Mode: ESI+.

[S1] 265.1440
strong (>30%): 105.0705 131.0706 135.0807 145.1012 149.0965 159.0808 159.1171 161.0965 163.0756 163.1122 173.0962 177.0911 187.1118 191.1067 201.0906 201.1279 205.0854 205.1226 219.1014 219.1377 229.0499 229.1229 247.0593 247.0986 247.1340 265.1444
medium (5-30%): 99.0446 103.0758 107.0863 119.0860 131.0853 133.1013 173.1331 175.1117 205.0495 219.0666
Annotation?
Composition C15H21O4+; not identified further. It comes off at 3.4 min.
Annotated peaks: m/z 99.0446 C5H7O2+ (loss of C10H14O2); m/z 103.0758 C5H11O2+ (loss of C10H10O2); m/z 105.0705 C8H9+ (loss of C7H12O4); m/z 107.0863 C8H11+ (loss of C7H10O4); m/z 119.0860 C9H11+ (loss of C6H10O4); m/z 131.0706 C6H11O3+ (loss of C9H10O); m/z 131.0853 C10H11+ (loss of C5H10O4); m/z 133.1013 C10H13+ (loss of C5H8O4); m/z 135.0807 C9H11O+ (loss of C6H10O3); m/z 145.1012 C11H13+ (loss of C4H8O4); m/z 149.0965 C10H13O+ (loss of C5H8O3); m/z 159.0808 C11H11O+ (loss of C4H10O3); m/z 159.1171 C12H15+ (loss of C3H6O4); m/z 161.0965 C11H13O+ (loss of C4H8O3); m/z 163.0756 C10H11O2+ (loss of C5H10O2); m/z 163.1122 C11H15O+ (loss of C4H6O3); m/z 173.0962 C12H13O+ (loss of C3H8O3); m/z 173.1331 C13H17+ (loss of C2H4O4); m/z 175.1117 C12H15O+ (loss of C3H6O3); m/z 177.0911 C11H13O2+ (loss of C4H8O2); m/z 187.1118 C13H15O+ (loss of C2H6O3); m/z 191.1067 C12H15O2+ (loss of C3H6O2); m/z 201.1279 C14H17O+ (loss of CH2O2 + H2O); m/z 205.1226 C13H17O2+ (loss of C2H4O2); m/z 219.1014 C13H15O3+ (loss of C2H6O); m/z 229.1229 C15H17O2+ (loss of 2 H2O); m/z 247.1340 C15H19O3+ (loss of H2O); m/z 265.1444 C15H21O4+ precursor

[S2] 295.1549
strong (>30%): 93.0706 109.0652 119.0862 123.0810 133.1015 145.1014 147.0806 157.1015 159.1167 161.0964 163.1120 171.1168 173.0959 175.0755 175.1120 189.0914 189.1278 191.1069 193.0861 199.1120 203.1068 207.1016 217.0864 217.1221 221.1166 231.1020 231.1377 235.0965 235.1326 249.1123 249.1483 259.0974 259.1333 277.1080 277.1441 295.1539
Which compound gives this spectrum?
Composition C16H23O5+; not identified further. It comes off at 3.6 min.
Annotated peaks: m/z 93.0706 C7H9+; m/z 109.0652 C7H9O+ (loss of C9H14O4); m/z 119.0862 C9H11+ (loss of C7H12O5); m/z 123.0810 C8H11O+ (loss of C8H12O4); m/z 133.1015 C10H13+ (loss of C6H10O5); m/z 145.1014 C11H13+ (loss of C5H10O5); m/z 147.0806 C10H11O+ (loss of C6H12O4); m/z 157.1015 C12H13+ (loss of C4H10O5); m/z 159.1167 C12H15+ (loss of C4H8O5); m/z 161.0964 C11H13O+ (loss of C5H10O4); m/z 163.1120 C11H15O+ (loss of C5H8O4); m/z 171.1168 C13H15+ (loss of C3H8O5); m/z 173.0959 C12H13O+ (loss of C4H10O4); m/z 175.0755 C11H11O2+ (loss of C5H12O3); m/z 175.1120 C12H15O+ (loss of C4H8O4); m/z 189.0914 C12H13O2+ (loss of C4H10O3); m/z 189.1278 C13H17O+ (loss of C3H6O4); m/z 191.1069 C12H15O2+ (loss of C4H8O3); m/z 193.0861 C11H13O3+ (loss of C5H10O2); m/z 199.1120 C14H15O+ (loss of C2H8O4); m/z 203.1068 C13H15O2+ (loss of C3H8O3); m/z 207.1016 C12H15O3+ (loss of C4H8O2); m/z 217.0864 C13H13O3+ (loss of C3H10O2); m/z 217.1221 C14H17O2+ (loss of C2H6O3); m/z 231.1020 C14H15O3+ (loss of C2H8O2); m/z 235.0965 C13H15O4+ (loss of C3H8O); m/z 249.1123 C14H17O4+ (loss of C2H6O); m/z 249.1483 C15H21O3+ (loss of CH2O2); m/z 259.1333 C16H19O3+ (loss of 2 H2O); m/z 277.1441 C16H21O4+ (loss of H2O); m/z 295.1539 C16H23O5+ precursor

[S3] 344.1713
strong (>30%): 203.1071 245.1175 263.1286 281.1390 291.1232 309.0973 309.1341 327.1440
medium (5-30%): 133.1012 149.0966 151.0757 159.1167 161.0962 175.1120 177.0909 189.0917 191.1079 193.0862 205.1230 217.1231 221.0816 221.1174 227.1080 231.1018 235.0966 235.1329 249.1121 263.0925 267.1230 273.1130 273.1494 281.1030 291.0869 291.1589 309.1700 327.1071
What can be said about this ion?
Ion C16H26NO7+, likely [M+NH4]+ of C16H22O7; structure open. It comes off at 3.5 min.
Annotated peaks: m/z 133.1012 C10H13+; m/z 149.0966 C10H13O+ (loss of C6H13NO6); m/z 151.0757 C9H11O2+ (loss of C7H15NO5); m/z 159.1167 C12H15+ (loss of C4H11NO7); m/z 161.0962 C11H13O+ (loss of C5H13NO6); m/z 175.1120 C12H15O+ (loss of C4H11NO6); m/z 177.0909 C11H13O2+ (loss of C5H13NO5); m/z 189.0917 C12H13O2+ (loss of C4H13NO5); m/z 191.1079 C12H15O2+ (loss of C4H11NO5); m/z 193.0862 C11H13O3+ (loss of C5H13NO4); m/z 203.1071 C13H15O2+ (loss of C3H11NO5); m/z 205.1230 C13H17O2+ (loss of C3H9NO5); m/z 217.1231 C14H17O2+ (loss of C2H9NO5); m/z 221.1174 C13H17O3+ (loss of C3H9NO4); m/z 227.1080 C15H15O2+ (loss of CH11NO5); m/z 231.1018 C14H15O3+ (loss of C2H11NO4); m/z 235.0966 C13H15O4+ (loss of C3H11NO3); m/z 235.1329 C14H19O3+ (loss of C2H7NO4); m/z 245.1175 C15H17O3+ (loss of CH9NO4); m/z 249.1121 C14H17O4+ (loss of C2H9NO3); m/z 263.0925 C14H15O5+ (loss of C2H11NO2); m/z 263.1286 C15H19O4+ (loss of CH7NO3); m/z 267.1230 C14H19O5+ (loss of C2H7NO2); m/z 273.1130 C16H17O4+ (loss of H9NO3); m/z 281.1030 C14H17O6+ (loss of C2H9NO); m/z 281.1390 C15H21O5+ (loss of CH5NO2); m/z 291.1232 C16H19O5+ (loss of 2 H2O + NH3); m/z 309.1341 C16H21O6+ (loss of H2O + NH3); m/z 327.1440 C16H23O7+ (loss of NH3)

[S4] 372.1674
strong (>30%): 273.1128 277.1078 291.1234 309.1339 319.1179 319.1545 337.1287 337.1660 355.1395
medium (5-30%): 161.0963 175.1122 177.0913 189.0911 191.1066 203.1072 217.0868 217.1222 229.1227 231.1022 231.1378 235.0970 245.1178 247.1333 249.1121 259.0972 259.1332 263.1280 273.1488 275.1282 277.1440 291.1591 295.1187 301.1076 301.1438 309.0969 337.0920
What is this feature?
Ion C17H26NO8+, likely [M+NH4]+ of C17H22O8; structure open. It comes off at 3.4 min.
Annotated peaks: m/z 161.0963 C11H13O+; m/z 175.1122 C12H15O+ (loss of C5H11NO7); m/z 177.0913 C11H13O2+ (loss of C6H13NO6); m/z 189.0911 C12H13O2+ (loss of C5H13NO6); m/z 191.1066 C12H15O2+ (loss of C5H11NO6); m/z 203.1072 C13H15O2+ (loss of C4H11NO6); m/z 217.1222 C14H17O2+ (loss of C3H9NO6); m/z 229.1227 C15H17O2+ (loss of C2H9NO6); m/z 231.1022 C14H15O3+ (loss of C3H11NO5); m/z 231.1378 C15H19O2+ (loss of C2H7NO6); m/z 235.0970 C13H15O4+ (loss of C4H11NO4); m/z 245.1178 C15H17O3+ (loss of C2H9NO5); m/z 247.1333 C15H19O3+ (loss of C2H7NO5); m/z 249.1121 C14H17O4+ (loss of C3H9NO4); m/z 259.0972 C15H15O4+ (loss of C2H11NO4); m/z 259.1332 C16H19O3+ (loss of CH7NO5); m/z 263.1280 C15H19O4+ (loss of C2H7NO4); m/z 273.1128 C16H17O4+ (loss of CH9NO4); m/z 275.1282 C16H19O4+ (loss of CH7NO4); m/z 277.1078 C15H17O5+ (loss of C2H9NO3); m/z 277.1440 C16H21O4+ (loss of CH5NO4); m/z 291.1234 C16H19O5+ (loss of CH7NO3); m/z 295.1187 C15H19O6+ (loss of C2H7NO2); m/z 301.1076 C17H17O5+ (loss of H9NO3); m/z 309.0969 C15H17O7+ (loss of C2H9NO); m/z 309.1339 C16H21O6+ (loss of CH5NO2); m/z 319.1179 C17H19O6+ (loss of 2 H2O + NH3); m/z 337.1287 C17H21O7+ (loss of H2O + NH3); m/z 355.1395 C17H23O8+ (loss of NH3)

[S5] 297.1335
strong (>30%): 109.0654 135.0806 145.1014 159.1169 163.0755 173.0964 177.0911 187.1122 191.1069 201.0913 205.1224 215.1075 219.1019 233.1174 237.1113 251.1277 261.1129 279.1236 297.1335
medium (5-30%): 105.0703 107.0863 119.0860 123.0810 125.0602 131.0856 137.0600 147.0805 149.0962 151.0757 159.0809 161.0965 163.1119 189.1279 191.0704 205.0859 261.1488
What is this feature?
Ion C15H21O6+, likely [M+H]+ of C15H20O6; structure open. It comes off at 3.5 min.
Annotated peaks: m/z 105.0703 C8H9+ (loss of C7H12O6); m/z 107.0863 C8H11+ (loss of C7H10O6); m/z 109.0654 C7H9O+ (loss of C8H12O5); m/z 119.0860 C9H11+ (loss of C6H10O6); m/z 123.0810 C8H11O+ (loss of C7H10O5); m/z 125.0602 C7H9O2+ (loss of C8H12O4); m/z 131.0856 C10H11+ (loss of C5H10O6); m/z 135.0806 C9H11O+ (loss of C6H10O5); m/z 137.0600 C8H9O2+ (loss of C7H12O4); m/z 145.1014 C11H13+ (loss of C4H8O6); m/z 147.0805 C10H11O+ (loss of C5H10O5); m/z 149.0962 C10H13O+ (loss of C5H8O5); m/z 151.0757 C9H11O2+ (loss of C6H10O4); m/z 159.0809 C11H11O+ (loss of C4H10O5); m/z 159.1169 C12H15+ (loss of C3H6O6); m/z 161.0965 C11H13O+ (loss of C4H8O5); m/z 163.0755 C10H11O2+ (loss of C5H10O4); m/z 163.1119 C11H15O+ (loss of C4H6O5); m/z 173.0964 C12H13O+ (loss of C3H8O5); m/z 177.0911 C11H13O2+ (loss of C4H8O4); m/z 187.1122 C13H15O+ (loss of C2H6O5); m/z 189.1279 C13H17O+ (loss of C2H4O5); m/z 191.0704 C11H11O3+ (loss of C4H10O3); m/z 191.1069 C12H15O2+ (loss of C3H6O4); m/z 201.0913 C13H13O2+ (loss of C2H8O4); m/z 205.0859 C12H13O3+ (loss of C3H8O3); m/z 205.1224 C13H17O2+ (loss of C2H4O4); m/z 215.1075 C14H15O2+ (loss of CH6O4); m/z 219.1019 C13H15O3+ (loss of C2H6O3); m/z 233.1174 C14H17O3+ (loss of CH2O2 + H2O); m/z 251.1277 C14H19O4+ (loss of CH2O2); m/z 261.1129 C15H17O4+ (loss of 2 H2O); m/z 279.1236 C15H19O5+ (loss of H2O); m/z 297.1335 C15H21O6+ precursor

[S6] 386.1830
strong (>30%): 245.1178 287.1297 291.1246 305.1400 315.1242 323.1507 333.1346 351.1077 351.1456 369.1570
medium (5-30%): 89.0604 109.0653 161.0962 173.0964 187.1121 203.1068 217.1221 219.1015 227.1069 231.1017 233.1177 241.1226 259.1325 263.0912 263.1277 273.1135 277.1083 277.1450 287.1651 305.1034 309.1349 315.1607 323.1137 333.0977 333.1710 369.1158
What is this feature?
Ion C18H28NO8+, likely [M+NH4]+ of C18H24O8; structure open. It comes off at 3.5 min.
Annotated peaks: m/z 89.0604 C4H9O2+; m/z 109.0653 C7H9O+; m/z 161.0962 C11H13O+; m/z 173.0964 C12H13O+; m/z 187.1121 C13H15O+ (loss of C5H13NO7); m/z 203.1068 C13H15O2+ (loss of C5H13NO6); m/z 217.1221 C14H17O2+ (loss of C4H11NO6); m/z 219.1015 C13H15O3+ (loss of C5H13NO5); m/z 227.1069 C15H15O2+ (loss of C3H13NO6); m/z 233.1177 C14H17O3+ (loss of C4H11NO5); m/z 241.1226 C16H17O2+ (loss of C2H11NO6); m/z 245.1178 C15H17O3+ (loss of C3H11NO5); m/z 263.1277 C15H19O4+ (loss of C3H9NO4); m/z 273.1135 C16H17O4+ (loss of C2H11NO4); m/z 277.1083 C15H17O5+ (loss of C3H11NO3); m/z 277.1450 C16H21O4+ (loss of C2H7NO4); m/z 287.1297 C17H19O4+ (loss of CH9NO4); m/z 291.1246 C16H19O5+ (loss of C2H9NO3); m/z 305.1034 C16H17O6+ (loss of C2H11NO2); m/z 305.1400 C17H21O5+ (loss of CH7NO3); m/z 309.1349 C16H21O6+ (loss of C2H7NO2); m/z 315.1242 C18H19O5+ (loss of H9NO3); m/z 323.1137 C16H19O7+ (loss of C2H9NO); m/z 323.1507 C17H23O6+ (loss of CH5NO2); m/z 333.1346 C18H21O6+ (loss of 2 H2O + NH3); m/z 351.1456 C18H23O7+ (loss of H2O + NH3); m/z 369.1570 C18H25O8+ (loss of NH3)

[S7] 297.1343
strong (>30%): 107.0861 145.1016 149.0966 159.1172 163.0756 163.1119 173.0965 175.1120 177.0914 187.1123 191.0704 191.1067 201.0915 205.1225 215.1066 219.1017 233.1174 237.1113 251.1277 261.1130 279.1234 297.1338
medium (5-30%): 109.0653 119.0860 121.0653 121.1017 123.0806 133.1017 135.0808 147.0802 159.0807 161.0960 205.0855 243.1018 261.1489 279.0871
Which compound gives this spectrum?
Composition C15H21O6+; not identified further. It comes off at 3.4 min.
Annotated peaks: m/z 107.0861 C8H11+ (loss of C7H10O6); m/z 109.0653 C7H9O+ (loss of C8H12O5); m/z 119.0860 C9H11+ (loss of C6H10O6); m/z 121.0653 C8H9O+ (loss of C7H12O5); m/z 121.1017 C9H13+ (loss of C6H8O6); m/z 123.0806 C8H11O+ (loss of C7H10O5); m/z 133.1017 C10H13+ (loss of C5H8O6); m/z 135.0808 C9H11O+ (loss of C6H10O5); m/z 145.1016 C11H13+ (loss of C4H8O6); m/z 147.0802 C10H11O+ (loss of C5H10O5); m/z 149.0966 C10H13O+ (loss of C5H8O5); m/z 159.0807 C11H11O+ (loss of C4H10O5); m/z 159.1172 C12H15+ (loss of C3H6O6); m/z 161.0960 C11H13O+ (loss of C4H8O5); m/z 163.0756 C10H11O2+ (loss of C5H10O4); m/z 163.1119 C11H15O+ (loss of C4H6O5); m/z 173.0965 C12H13O+ (loss of C3H8O5); m/z 175.1120 C12H15O+ (loss of C3H6O5); m/z 177.0914 C11H13O2+ (loss of C4H8O4); m/z 187.1123 C13H15O+ (loss of C2H6O5); m/z 191.0704 C11H11O3+ (loss of C4H10O3); m/z 191.1067 C12H15O2+ (loss of C3H6O4); m/z 201.0915 C13H13O2+ (loss of C2H8O4); m/z 205.1225 C13H17O2+ (loss of C2H4O4); m/z 215.1066 C14H15O2+ (loss of CH6O4); m/z 219.1017 C13H15O3+ (loss of C2H6O3); m/z 233.1174 C14H17O3+ (loss of CH2O2 + H2O); m/z 243.1018 C15H15O3+ (loss of 3 H2O); m/z 251.1277 C14H19O4+ (loss of CH2O2); m/z 261.1130 C15H17O4+ (loss of 2 H2O); m/z 279.1234 C15H19O5+ (loss of H2O); m/z 297.1338 C15H21O6+ precursor

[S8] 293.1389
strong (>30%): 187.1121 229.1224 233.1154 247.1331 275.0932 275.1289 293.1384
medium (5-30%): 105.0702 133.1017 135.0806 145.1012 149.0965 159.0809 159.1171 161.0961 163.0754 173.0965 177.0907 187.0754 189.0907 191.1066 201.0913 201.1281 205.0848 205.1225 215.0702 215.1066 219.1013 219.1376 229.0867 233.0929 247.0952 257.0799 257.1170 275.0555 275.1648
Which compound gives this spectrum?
Composition C16H21O5+; not identified further. It comes off at 3.6 min.
Annotated peaks: m/z 105.0702 C8H9+ (loss of C8H12O5); m/z 133.1017 C10H13+ (loss of C6H8O5); m/z 135.0806 C9H11O+ (loss of C7H10O4); m/z 145.1012 C11H13+ (loss of C5H8O5); m/z 149.0965 C10H13O+ (loss of C6H8O4); m/z 159.0809 C11H11O+ (loss of C5H10O4); m/z 159.1171 C12H15+ (loss of C4H6O5); m/z 161.0961 C11H13O+ (loss of C5H8O4); m/z 163.0754 C10H11O2+ (loss of C6H10O3); m/z 173.0965 C12H13O+ (loss of C4H8O4); m/z 177.0907 C11H13O2+ (loss of C5H8O3); m/z 187.0754 C12H11O2+ (loss of C4H10O3); m/z 187.1121 C13H15O+ (loss of C3H6O4); m/z 189.0907 C12H13O2+ (loss of C4H8O3); m/z 191.1066 C12H15O2+ (loss of C4H6O3); m/z 201.0913 C13H13O2+ (loss of C3H8O3); m/z 201.1281 C14H17O+ (loss of C2H4O4); m/z 205.1225 C13H17O2+ (loss of C3H4O3); m/z 215.0702 C13H11O3+ (loss of C3H10O2); m/z 215.1066 C14H15O2+ (loss of C2H6O3); m/z 229.0867 C14H13O3+ (loss of C2H8O2); m/z 229.1224 C15H17O2+ (loss of CH2O2 + H2O); m/z 247.1331 C15H19O3+ (loss of CH2O2); m/z 257.1170 C16H17O3+ (loss of 2 H2O); m/z 275.1289 C16H19O4+ (loss of H2O); m/z 293.1384 C16H21O5+ precursor

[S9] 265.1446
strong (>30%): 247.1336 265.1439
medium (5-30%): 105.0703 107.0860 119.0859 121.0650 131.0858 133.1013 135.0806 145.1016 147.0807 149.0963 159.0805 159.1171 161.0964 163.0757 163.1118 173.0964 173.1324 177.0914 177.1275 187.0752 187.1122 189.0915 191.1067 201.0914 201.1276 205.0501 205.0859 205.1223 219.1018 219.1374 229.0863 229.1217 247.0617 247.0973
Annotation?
Composition C15H21O4+; not identified further. It comes off at 3.5 min.
Annotated peaks: m/z 105.0703 C8H9+ (loss of C7H12O4); m/z 107.0860 C8H11+ (loss of C7H10O4); m/z 119.0859 C9H11+ (loss of C6H10O4); m/z 121.0650 C8H9O+ (loss of C7H12O3); m/z 131.0858 C10H11+ (loss of C5H10O4); m/z 133.1013 C10H13+ (loss of C5H8O4); m/z 135.0806 C9H11O+ (loss of C6H10O3); m/z 145.1016 C11H13+ (loss of C4H8O4); m/z 147.0807 C10H11O+ (loss of C5H10O3); m/z 149.0963 C10H13O+ (loss of C5H8O3); m/z 159.0805 C11H11O+ (loss of C4H10O3); m/z 159.1171 C12H15+ (loss of C3H6O4); m/z 161.0964 C11H13O+ (loss of C4H8O3); m/z 163.0757 C10H11O2+ (loss of C5H10O2); m/z 163.1118 C11H15O+ (loss of C4H6O3); m/z 173.0964 C12H13O+ (loss of C3H8O3); m/z 173.1324 C13H17+ (loss of C2H4O4); m/z 177.0914 C11H13O2+ (loss of C4H8O2); m/z 177.1275 C12H17O+ (loss of C3H4O3); m/z 187.0752 C12H11O2+ (loss of C3H10O2); m/z 187.1122 C13H15O+ (loss of C2H6O3); m/z 189.0915 C12H13O2+ (loss of C3H8O2); m/z 191.1067 C12H15O2+ (loss of C3H6O2); m/z 201.0914 C13H13O2+ (loss of C2H8O2); m/z 201.1276 C14H17O+ (loss of CH2O2 + H2O); m/z 205.0859 C12H13O3+ (loss of C3H8O); m/z 205.1223 C13H17O2+ (loss of C2H4O2); m/z 219.1018 C13H15O3+ (loss of C2H6O); m/z 247.1336 C15H19O3+ (loss of H2O); m/z 265.1439 C15H21O4+ precursor

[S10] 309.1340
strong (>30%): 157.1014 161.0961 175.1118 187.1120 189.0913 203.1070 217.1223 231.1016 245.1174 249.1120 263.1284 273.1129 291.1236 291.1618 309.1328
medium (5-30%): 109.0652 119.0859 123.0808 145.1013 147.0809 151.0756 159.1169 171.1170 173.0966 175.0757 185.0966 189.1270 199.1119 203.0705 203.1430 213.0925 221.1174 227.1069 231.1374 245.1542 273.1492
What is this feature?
Composition C16H21O6+; not identified further. It comes off at 3.6 min.
Annotated peaks: m/z 109.0652 C7H9O+; m/z 119.0859 C9H11+ (loss of C7H10O6); m/z 123.0808 C8H11O+ (loss of C8H10O5); m/z 145.1013 C11H13+ (loss of C5H8O6); m/z 147.0809 C10H11O+ (loss of C6H10O5); m/z 151.0756 C9H11O2+ (loss of C7H10O4); m/z 157.1014 C12H13+ (loss of C4H8O6); m/z 159.1169 C12H15+ (loss of C4H6O6); m/z 161.0961 C11H13O+ (loss of C5H8O5); m/z 171.1170 C13H15+ (loss of C3H6O6); m/z 173.0966 C12H13O+ (loss of C4H8O5); m/z 175.0757 C11H11O2+ (loss of C5H10O4); m/z 175.1118 C12H15O+ (loss of C4H6O5); m/z 185.0966 C13H13O+ (loss of C3H8O5); m/z 187.1120 C13H15O+ (loss of C3H6O5); m/z 189.0913 C12H13O2+ (loss of C4H8O4); m/z 199.1119 C14H15O+ (loss of C2H6O5); m/z 203.0705 C12H11O3+ (loss of C4H10O3); m/z 203.1070 C13H15O2+ (loss of C3H6O4); m/z 203.1430 C14H19O+ (loss of C2H2O5); m/z 213.0925 C14H13O2+ (loss of C2H8O4); m/z 217.1223 C14H17O2+ (loss of C2H4O4); m/z 221.1174 C13H17O3+ (loss of C3H4O3); m/z 227.1069 C15H15O2+ (loss of CH6O4); m/z 231.1016 C14H15O3+ (loss of C2H6O3); m/z 245.1174 C15H17O3+ (loss of CH2O2 + H2O); m/z 249.1120 C14H17O4+ (loss of C2H4O2); m/z 263.1284 C15H19O4+ (loss of CH2O2); m/z 273.1129 C16H17O4+ (loss of 2 H2O); m/z 291.1236 C16H19O5+ (loss of H2O); m/z 309.1328 C16H21O6+ precursor

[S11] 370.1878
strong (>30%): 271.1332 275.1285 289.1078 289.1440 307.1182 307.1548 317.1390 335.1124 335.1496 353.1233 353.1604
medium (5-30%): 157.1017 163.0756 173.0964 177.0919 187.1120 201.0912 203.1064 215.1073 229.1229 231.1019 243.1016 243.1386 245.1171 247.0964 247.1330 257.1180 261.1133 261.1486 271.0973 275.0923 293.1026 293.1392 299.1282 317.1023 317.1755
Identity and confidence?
Ion C18H28NO7+, likely [M+NH4]+ of C18H24O7; structure open. It comes off at 3.5 min.
Annotated peaks: m/z 157.1017 C12H13+; m/z 163.0756 C10H11O2+; m/z 173.0964 C12H13O+ (loss of C6H15NO6); m/z 177.0919 C11H13O2+ (loss of C7H15NO5); m/z 187.1120 C13H15O+ (loss of C5H13NO6); m/z 201.0912 C13H13O2+ (loss of C5H15NO5); m/z 203.1064 C13H15O2+ (loss of C5H13NO5); m/z 229.1229 C15H17O2+ (loss of C3H11NO5); m/z 243.1016 C15H15O3+ (loss of C3H13NO4); m/z 243.1386 C16H19O2+ (loss of C2H9NO5); m/z 245.1171 C15H17O3+ (loss of C3H11NO4); m/z 247.1330 C15H19O3+ (loss of C3H9NO4); m/z 257.1180 C16H17O3+ (loss of C2H11NO4); m/z 261.1133 C15H17O4+ (loss of C3H11NO3); m/z 261.1486 C16H21O3+ (loss of C2H7NO4); m/z 271.0973 C16H15O4+ (loss of C2H13NO3); m/z 271.1332 C17H19O3+ (loss of CH9NO4); m/z 275.0923 C15H15O5+ (loss of C3H13NO2); m/z 275.1285 C16H19O4+ (loss of C2H9NO3); m/z 289.1078 C16H17O5+ (loss of C2H11NO2); m/z 289.1440 C17H21O4+ (loss of CH7NO3); m/z 293.1026 C15H17O6+ (loss of C3H11NO); m/z 293.1392 C16H21O5+ (loss of C2H7NO2); m/z 299.1282 C18H19O4+ (loss of H9NO3); m/z 307.1182 C16H19O6+ (loss of C2H9NO); m/z 307.1548 C17H23O5+ (loss of CH5NO2); m/z 317.1390 C18H21O5+ (loss of 2 H2O + NH3); m/z 335.1496 C18H23O6+ (loss of H2O + NH3); m/z 353.1604 C18H25O7+ (loss of NH3)

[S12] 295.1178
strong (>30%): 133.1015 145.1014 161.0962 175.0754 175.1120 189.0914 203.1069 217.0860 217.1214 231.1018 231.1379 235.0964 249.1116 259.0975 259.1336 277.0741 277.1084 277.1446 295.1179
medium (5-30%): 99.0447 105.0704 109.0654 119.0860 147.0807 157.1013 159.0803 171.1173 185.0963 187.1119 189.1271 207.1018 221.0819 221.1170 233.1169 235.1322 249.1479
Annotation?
Composition C15H19O6+; not identified further. It comes off at 3.4 min.
Annotated peaks: m/z 99.0447 C5H7O2+ (loss of C10H12O4); m/z 105.0704 C8H9+ (loss of C7H10O6); m/z 109.0654 C7H9O+ (loss of C8H10O5); m/z 119.0860 C9H11+ (loss of C6H8O6); m/z 133.1015 C10H13+ (loss of C5H6O6); m/z 145.1014 C11H13+ (loss of C4H6O6); m/z 147.0807 C10H11O+ (loss of C5H8O5); m/z 157.1013 C12H13+ (loss of C3H6O6); m/z 159.0803 C11H11O+ (loss of C4H8O5); m/z 161.0962 C11H13O+ (loss of C4H6O5); m/z 171.1173 C13H15+ (loss of C2H4O6); m/z 175.0754 C11H11O2+ (loss of C4H8O4); m/z 175.1120 C12H15O+ (loss of C3H4O5); m/z 185.0963 C13H13O+ (loss of C2H6O5); m/z 187.1119 C13H15O+ (loss of C2H4O5); m/z 189.0914 C12H13O2+ (loss of C3H6O4); m/z 189.1271 C13H17O+ (loss of C2H2O5); m/z 203.1069 C13H15O2+ (loss of C2H4O4); m/z 207.1018 C12H15O3+ (loss of C3H4O3); m/z 217.0860 C13H13O3+ (loss of C2H6O3); m/z 221.0819 C12H13O4+ (loss of C3H6O2); m/z 221.1170 C13H17O3+ (loss of C2H2O3); m/z 231.1018 C14H15O3+ (loss of CH2O2 + H2O); m/z 235.0964 C13H15O4+ (loss of C2H4O2); m/z 259.0975 C15H15O4+ (loss of 2 H2O); m/z 277.1084 C15H17O5+ (loss of H2O); m/z 295.1179 C15H19O6+ precursor

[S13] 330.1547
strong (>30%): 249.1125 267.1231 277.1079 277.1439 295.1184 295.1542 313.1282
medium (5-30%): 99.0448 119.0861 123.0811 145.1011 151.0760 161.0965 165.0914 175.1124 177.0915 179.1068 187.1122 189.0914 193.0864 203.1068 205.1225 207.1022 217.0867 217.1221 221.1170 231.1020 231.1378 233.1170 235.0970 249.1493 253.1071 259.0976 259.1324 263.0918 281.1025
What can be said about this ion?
Ion C15H24NO7+, likely [M+NH4]+ of C15H20O7; structure open. It comes off at 3.5 min.
Annotated peaks: m/z 99.0448 C5H7O2+; m/z 119.0861 C9H11+; m/z 123.0811 C8H11O+; m/z 145.1011 C11H13+ (loss of C4H11NO7); m/z 151.0760 C9H11O2+ (loss of C6H13NO5); m/z 161.0965 C11H13O+ (loss of C4H11NO6); m/z 165.0914 C10H13O2+ (loss of C5H11NO5); m/z 175.1124 C12H15O+ (loss of C3H9NO6); m/z 177.0915 C11H13O2+ (loss of C4H11NO5); m/z 179.1068 C11H15O2+ (loss of C4H9NO5); m/z 187.1122 C13H15O+ (loss of C2H9NO6); m/z 189.0914 C12H13O2+ (loss of C3H11NO5); m/z 193.0864 C11H13O3+ (loss of C4H11NO4); m/z 203.1068 C13H15O2+ (loss of C2H9NO5); m/z 205.1225 C13H17O2+ (loss of C2H7NO5); m/z 207.1022 C12H15O3+ (loss of C3H9NO4); m/z 217.0867 C13H13O3+ (loss of C2H11NO4); m/z 217.1221 C14H17O2+ (loss of CH7NO5); m/z 231.1020 C14H15O3+ (loss of CH9NO4); m/z 235.0970 C13H15O4+ (loss of C2H9NO3); m/z 249.1125 C14H17O4+ (loss of CH7NO3); m/z 253.1071 C13H17O5+ (loss of C2H7NO2); m/z 259.0976 C15H15O4+ (loss of H9NO3); m/z 263.0918 C14H15O5+ (loss of CH9NO2); m/z 267.1231 C14H19O5+ (loss of CH5NO2); m/z 277.1079 C15H17O5+ (loss of 2 H2O + NH3); m/z 281.1025 C14H17O6+ (loss of CH7NO); m/z 295.1184 C15H19O6+ (loss of H2O + NH3); m/z 313.1282 C15H21O7+ (loss of NH3)

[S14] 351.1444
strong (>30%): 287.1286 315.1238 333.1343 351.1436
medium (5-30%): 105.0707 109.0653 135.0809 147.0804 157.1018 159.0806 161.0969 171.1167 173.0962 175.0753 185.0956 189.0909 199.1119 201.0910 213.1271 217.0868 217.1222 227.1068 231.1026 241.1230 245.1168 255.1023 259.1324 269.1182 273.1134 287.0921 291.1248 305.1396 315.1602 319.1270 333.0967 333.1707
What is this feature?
Composition C18H23O7+; not identified further. It comes off at 3.4 min.
Annotated peaks: m/z 105.0707 C8H9+; m/z 109.0653 C7H9O+; m/z 135.0809 C9H11O+; m/z 147.0804 C10H11O+; m/z 157.1018 C12H13+ (loss of C6H10O7); m/z 159.0806 C11H11O+ (loss of C7H12O6); m/z 161.0969 C11H13O+ (loss of C7H10O6); m/z 171.1167 C13H15+ (loss of C5H8O7); m/z 173.0962 C12H13O+ (loss of C6H10O6); m/z 175.0753 C11H11O2+ (loss of C7H12O5); m/z 189.0909 C12H13O2+ (loss of C6H10O5); m/z 199.1119 C14H15O+ (loss of C4H8O6); m/z 201.0910 C13H13O2+ (loss of C5H10O5); m/z 217.0868 C13H13O3+ (loss of C5H10O4); m/z 217.1222 C14H17O2+ (loss of C4H6O5); m/z 227.1068 C15H15O2+ (loss of C3H8O5); m/z 231.1026 C14H15O3+ (loss of C4H8O4); m/z 241.1230 C16H17O2+ (loss of C2H6O5); m/z 255.1023 C16H15O3+ (loss of C2H8O4); m/z 269.1182 C17H17O3+ (loss of CH6O4); m/z 273.1134 C16H17O4+ (loss of C2H6O3); m/z 287.0921 C16H15O5+ (loss of C2H8O2); m/z 287.1286 C17H19O4+ (loss of CH2O2 + H2O); m/z 291.1248 C16H19O5+ (loss of C2H4O2); m/z 305.1396 C17H21O5+ (loss of CH2O2); m/z 315.1238 C18H19O5+ (loss of 2 H2O); m/z 333.1343 C18H21O6+ (loss of H2O); m/z 351.1436 C18H23O7+ precursor

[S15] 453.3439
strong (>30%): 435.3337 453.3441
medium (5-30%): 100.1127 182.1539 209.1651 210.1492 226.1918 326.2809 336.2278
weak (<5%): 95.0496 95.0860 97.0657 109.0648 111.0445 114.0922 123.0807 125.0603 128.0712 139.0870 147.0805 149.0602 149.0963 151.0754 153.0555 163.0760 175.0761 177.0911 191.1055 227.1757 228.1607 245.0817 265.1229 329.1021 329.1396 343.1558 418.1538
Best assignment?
Composition C24H45N4O4+; not identified further. It comes off at 3.4 min.
Annotated peaks: m/z 95.0496 C6H7O+; m/z 95.0860 C7H11+; m/z 97.0657 C6H9O+; m/z 100.1127 C6H14N+; m/z 109.0648 C7H9O+; m/z 111.0445 C6H7O2+; m/z 114.0922 C6H12NO+; m/z 123.0807 C8H11O+; m/z 125.0603 C7H9O2+; m/z 128.0712 C6H10NO2+; m/z 139.0870 C7H11N2O+; m/z 147.0805 C10H11O+; m/z 149.0602 C9H9O2+; m/z 149.0963 C10H13O+; m/z 151.0754 C9H11O2+; m/z 153.0555 C8H9O3+; m/z 163.0760 C10H11O2+; m/z 175.0761 C11H11O2+; m/z 177.0911 C11H13O2+; m/z 182.1539 C11H20NO+; m/z 209.1651 C12H21N2O+; m/z 210.1492 C12H20NO2+; m/z 226.1918 C12H24N3O+; m/z 227.1757 C12H23N2O2+; m/z 228.1607 C12H22NO3+; m/z 245.0817 C14H13O4+; m/z 326.2809 C18H36N3O2+ (loss of C6H9NO2); m/z 435.3337 C24H43N4O3+ (loss of H2O); m/z 453.3441 C24H45N4O4+ precursor

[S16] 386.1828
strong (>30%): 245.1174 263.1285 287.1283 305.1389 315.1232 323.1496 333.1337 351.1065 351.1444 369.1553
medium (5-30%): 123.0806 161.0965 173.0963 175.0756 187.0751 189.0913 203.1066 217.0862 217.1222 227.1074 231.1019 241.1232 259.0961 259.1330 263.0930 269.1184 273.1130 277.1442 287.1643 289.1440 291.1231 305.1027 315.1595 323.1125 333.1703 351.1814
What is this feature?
Ion C18H28NO8+, likely [M+NH4]+ of C18H24O8; structure open. It comes off at 3.6 min.
Annotated peaks: m/z 123.0806 C8H11O+; m/z 161.0965 C11H13O+; m/z 173.0963 C12H13O+; m/z 175.0756 C11H11O2+; m/z 187.0751 C12H11O2+ (loss of C6H17NO6); m/z 189.0913 C12H13O2+ (loss of C6H15NO6); m/z 203.1066 C13H15O2+ (loss of C5H13NO6); m/z 217.1222 C14H17O2+ (loss of C4H11NO6); m/z 227.1074 C15H15O2+ (loss of C3H13NO6); m/z 241.1232 C16H17O2+ (loss of C2H11NO6); m/z 245.1174 C15H17O3+ (loss of C3H11NO5); m/z 259.1330 C16H19O3+ (loss of C2H9NO5); m/z 263.1285 C15H19O4+ (loss of C3H9NO4); m/z 269.1184 C17H17O3+ (loss of CH11NO5); m/z 273.1130 C16H17O4+ (loss of C2H11NO4); m/z 277.1442 C16H21O4+ (loss of C2H7NO4); m/z 287.1283 C17H19O4+ (loss of CH9NO4); m/z 289.1440 C17H21O4+ (loss of CH7NO4); m/z 291.1231 C16H19O5+ (loss of C2H9NO3); m/z 305.1027 C16H17O6+ (loss of C2H11NO2); m/z 305.1389 C17H21O5+ (loss of CH7NO3); m/z 315.1232 C18H19O5+ (loss of H9NO3); m/z 323.1125 C16H19O7+ (loss of C2H9NO); m/z 323.1496 C17H23O6+ (loss of CH5NO2); m/z 333.1337 C18H21O6+ (loss of 2 H2O + NH3); m/z 351.1444 C18H23O7+ (loss of H2O + NH3); m/z 369.1553 C18H25O8+ (loss of NH3)

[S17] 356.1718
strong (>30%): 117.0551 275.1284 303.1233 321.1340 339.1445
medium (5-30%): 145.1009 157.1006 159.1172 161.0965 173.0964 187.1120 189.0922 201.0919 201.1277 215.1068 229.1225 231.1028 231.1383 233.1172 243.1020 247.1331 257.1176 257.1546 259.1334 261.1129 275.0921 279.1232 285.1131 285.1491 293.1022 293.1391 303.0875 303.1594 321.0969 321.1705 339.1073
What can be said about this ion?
Ion C17H26NO7+, likely [M+NH4]+ of C17H22O7; structure open. It comes off at 3.5 min.
Annotated peaks: m/z 117.0551 C5H9O3+; m/z 145.1009 C11H13+; m/z 159.1172 C12H15+ (loss of C5H11NO7); m/z 161.0965 C11H13O+ (loss of C6H13NO6); m/z 173.0964 C12H13O+ (loss of C5H13NO6); m/z 187.1120 C13H15O+ (loss of C4H11NO6); m/z 189.0922 C12H13O2+ (loss of C5H13NO5); m/z 201.1277 C14H17O+ (loss of C3H9NO6); m/z 215.1068 C14H15O2+ (loss of C3H11NO5); m/z 229.1225 C15H17O2+ (loss of C2H9NO5); m/z 231.1028 C14H15O3+ (loss of C3H11NO4); m/z 231.1383 C15H19O2+ (loss of C2H7NO5); m/z 233.1172 C14H17O3+ (loss of C3H9NO4); m/z 243.1020 C15H15O3+ (loss of C2H11NO4); m/z 247.1331 C15H19O3+ (loss of C2H7NO4); m/z 257.1176 C16H17O3+ (loss of CH9NO4); m/z 259.1334 C16H19O3+ (loss of CH7NO4); m/z 261.1129 C15H17O4+ (loss of C2H9NO3); m/z 275.0921 C15H15O5+ (loss of C2H11NO2); m/z 275.1284 C16H19O4+ (loss of CH7NO3); m/z 279.1232 C15H19O5+ (loss of C2H7NO2); m/z 285.1131 C17H17O4+ (loss of H9NO3); m/z 293.1022 C15H17O6+ (loss of C2H9NO); m/z 293.1391 C16H21O5+ (loss of CH5NO2); m/z 303.1233 C17H19O5+ (loss of 2 H2O + NH3); m/z 321.1340 C17H21O6+ (loss of H2O + NH3); m/z 339.1445 C17H23O7+ (loss of NH3)

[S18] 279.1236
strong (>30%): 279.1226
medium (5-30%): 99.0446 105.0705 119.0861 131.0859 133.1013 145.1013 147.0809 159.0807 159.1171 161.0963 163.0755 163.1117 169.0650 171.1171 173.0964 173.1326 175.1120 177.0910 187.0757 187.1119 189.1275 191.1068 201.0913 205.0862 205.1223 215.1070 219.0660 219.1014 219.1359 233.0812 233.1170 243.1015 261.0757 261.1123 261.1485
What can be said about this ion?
Composition C15H19O5+; not identified further. It comes off at 3.6 min.
Annotated peaks: m/z 99.0446 C5H7O2+ (loss of C10H12O3); m/z 105.0705 C8H9+ (loss of C7H10O5); m/z 119.0861 C9H11+ (loss of C6H8O5); m/z 131.0859 C10H11+ (loss of C5H8O5); m/z 133.1013 C10H13+ (loss of C5H6O5); m/z 145.1013 C11H13+ (loss of C4H6O5); m/z 147.0809 C10H11O+ (loss of C5H8O4); m/z 159.0807 C11H11O+ (loss of C4H8O4); m/z 159.1171 C12H15+ (loss of C3H4O5); m/z 161.0963 C11H13O+ (loss of C4H6O4); m/z 163.0755 C10H11O2+ (loss of C5H8O3); m/z 163.1117 C11H15O+ (loss of C4H4O4); m/z 169.0650 C12H9O+ (loss of C3H10O4); m/z 171.1171 C13H15+ (loss of C2H4O5); m/z 173.0964 C12H13O+ (loss of C3H6O4); m/z 173.1326 C13H17+ (loss of C2H2O5); m/z 175.1120 C12H15O+ (loss of C3H4O4); m/z 177.0910 C11H13O2+ (loss of C4H6O3); m/z 187.0757 C12H11O2+ (loss of C3H8O3); m/z 187.1119 C13H15O+ (loss of C2H4O4); m/z 189.1275 C13H17O+ (loss of C2H2O4); m/z 191.1068 C12H15O2+ (loss of C3H4O3); m/z 201.0913 C13H13O2+ (loss of C2H6O3); m/z 205.0862 C12H13O3+ (loss of C3H6O2); m/z 205.1223 C13H17O2+ (loss of C2H2O3); m/z 215.1070 C14H15O2+ (loss of CH2O2 + H2O); m/z 219.0660 C12H11O4+ (loss of C3H8O); m/z 219.1014 C13H15O3+ (loss of C2H4O2); m/z 233.0812 C13H13O4+ (loss of C2H6O); m/z 243.1015 C15H15O3+ (loss of 2 H2O); m/z 261.1123 C15H17O4+ (loss of H2O); m/z 279.1226 C15H19O5+ precursor

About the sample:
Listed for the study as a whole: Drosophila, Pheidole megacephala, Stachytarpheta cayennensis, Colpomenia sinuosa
Instrument: Q Exactive
Preparation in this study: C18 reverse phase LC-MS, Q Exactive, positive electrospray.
Run details: extract: methanol (100%); method: C18 reverse phase, positive mode, Q Exactive; material: seawater dissolved organic matter; latitude and longitude as deposited: 21.63 N, 158.05 W
Title: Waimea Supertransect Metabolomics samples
